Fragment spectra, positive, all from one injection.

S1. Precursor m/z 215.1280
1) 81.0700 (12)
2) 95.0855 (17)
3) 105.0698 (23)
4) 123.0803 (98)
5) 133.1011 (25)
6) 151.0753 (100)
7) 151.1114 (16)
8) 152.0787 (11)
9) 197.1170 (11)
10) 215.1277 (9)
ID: Fragments: 151.1114 C10H15O+, 151.0753 C9H11O2+, 133.1011 C10H13+, 105.0698 C8H9+, 95.0855 C7H11+, 81.0700 C6H9+. Ion formula C11H19O4+; adduct and structure open. (p = 1.00). It comes off at 135 s.

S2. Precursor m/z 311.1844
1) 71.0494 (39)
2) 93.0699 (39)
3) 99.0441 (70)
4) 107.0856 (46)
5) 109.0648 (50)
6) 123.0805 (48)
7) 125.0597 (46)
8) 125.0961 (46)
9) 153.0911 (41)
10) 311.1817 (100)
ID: No annotation. It comes off at 136 s.

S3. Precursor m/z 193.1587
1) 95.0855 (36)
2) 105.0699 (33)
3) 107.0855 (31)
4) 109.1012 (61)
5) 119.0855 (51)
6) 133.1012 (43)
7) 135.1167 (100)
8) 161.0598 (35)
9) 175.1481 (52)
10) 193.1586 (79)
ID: Peaks explained: 175.1481 C13H19+, 135.1167 C10H15+, 133.1012 C10H13+, 119.0855 C9H11+, 109.1012 C8H13+, 95.0855 C7H11+. Ion formula C13H21O+; adduct and structure open. (p = 1.00). It comes off at 137 s.
Possible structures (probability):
Ionone, CC(=O)C=CC1C(C)=CCCC1(C)C as [M+H]+ (16%)
pseudoionone, CC(=O)C=CC=C(C)CCC=C(C)C as [M+H]+ (7%)
4-[(E)-3-hydroxybut-1-enyl]-3,3,5-trimethylcyclohexan-1-one, CC(O)C=CC1C(C)CC(=O)CC1(C)C as [M+H-H2O]+ (7%)
5-hydroxy-6,10-dimethylundeca-3,9-dien-2-one, CC(=O)C=CC(O)C(C)CCC=C(C)C as [M+H-H2O]+ (5%)
none of these (65%)

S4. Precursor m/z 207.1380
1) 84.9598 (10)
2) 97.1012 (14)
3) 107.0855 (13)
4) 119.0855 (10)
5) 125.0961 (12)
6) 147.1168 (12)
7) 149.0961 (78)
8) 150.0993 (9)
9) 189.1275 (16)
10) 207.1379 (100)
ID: Fragments: 189.1275 C13H17O+, 149.0961 C10H13O+, 97.1012 C7H13+. Ion formula C13H19O2+; adduct and structure open. (p = 1.00). It comes off at 137 s.

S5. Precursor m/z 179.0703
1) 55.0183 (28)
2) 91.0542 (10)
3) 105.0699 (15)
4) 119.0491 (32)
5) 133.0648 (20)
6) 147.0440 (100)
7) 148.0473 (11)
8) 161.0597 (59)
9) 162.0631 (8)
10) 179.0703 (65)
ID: C10H10O3, seen as [M+H]+. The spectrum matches Coniferyl aldehyde, COc1cc(C=CC=O)ccc1O (MSI level 2). Compound class: Benzenoids / Phenols. It comes off at 138 s.

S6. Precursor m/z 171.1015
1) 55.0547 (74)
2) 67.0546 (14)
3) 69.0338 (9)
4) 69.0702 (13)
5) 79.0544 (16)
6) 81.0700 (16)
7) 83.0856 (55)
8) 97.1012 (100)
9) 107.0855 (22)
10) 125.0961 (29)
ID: Peaks explained: 97.1012 C7H13+, 83.0856 C6H11+, 55.0547 C4H7+. Ion formula C9H15O3+; adduct and structure open. Class: Lactones. (p = 1.00). It comes off at 139 s.

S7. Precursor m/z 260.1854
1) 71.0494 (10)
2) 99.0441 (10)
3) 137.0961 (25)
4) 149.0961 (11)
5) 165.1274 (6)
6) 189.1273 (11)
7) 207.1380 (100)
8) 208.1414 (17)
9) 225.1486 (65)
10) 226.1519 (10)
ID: Fragments: 225.1486 C13H21O3+, 207.1380 C13H19O2+, 189.1273 C13H17O+, 149.0961 C10H13O+, 137.0961 C9H13O+, 99.0441 C5H7O2+. Ion C13H26NO4+, likely [M+NH4]+ of C13H22O4; structure open. (p = 0.99). It comes off at 139 s.

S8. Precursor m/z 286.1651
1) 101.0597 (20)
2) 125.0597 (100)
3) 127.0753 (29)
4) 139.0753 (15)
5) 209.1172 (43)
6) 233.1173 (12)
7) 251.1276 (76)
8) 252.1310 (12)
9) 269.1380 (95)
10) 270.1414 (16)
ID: Fragment formulas: 269.1380 C14H21O5+, 251.1276 C14H19O4+, 209.1172 C12H17O3+, 125.0597 C7H9O2+. Ion C14H24NO5+, likely [M+NH4]+ of C14H20O5; structure open. (p = 0.98). It comes off at 139 s.
Possible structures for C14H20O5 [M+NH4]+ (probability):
CC1(C2CCC(C3(C)CCC(=O)O3)O2)CCC(=O)O1 (47%)
none of these (53%)

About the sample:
Species: Homo sapiens
Mass spectrometer: Q Exactive
Study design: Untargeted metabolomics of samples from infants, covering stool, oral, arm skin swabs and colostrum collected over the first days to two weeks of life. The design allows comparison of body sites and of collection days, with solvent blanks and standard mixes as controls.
Material: arm skin swab
Method: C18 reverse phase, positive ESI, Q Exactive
Time: day 2
Extract: ethanol-water (9:1)
Tags: SEED, untargeted metabolomics, fecal
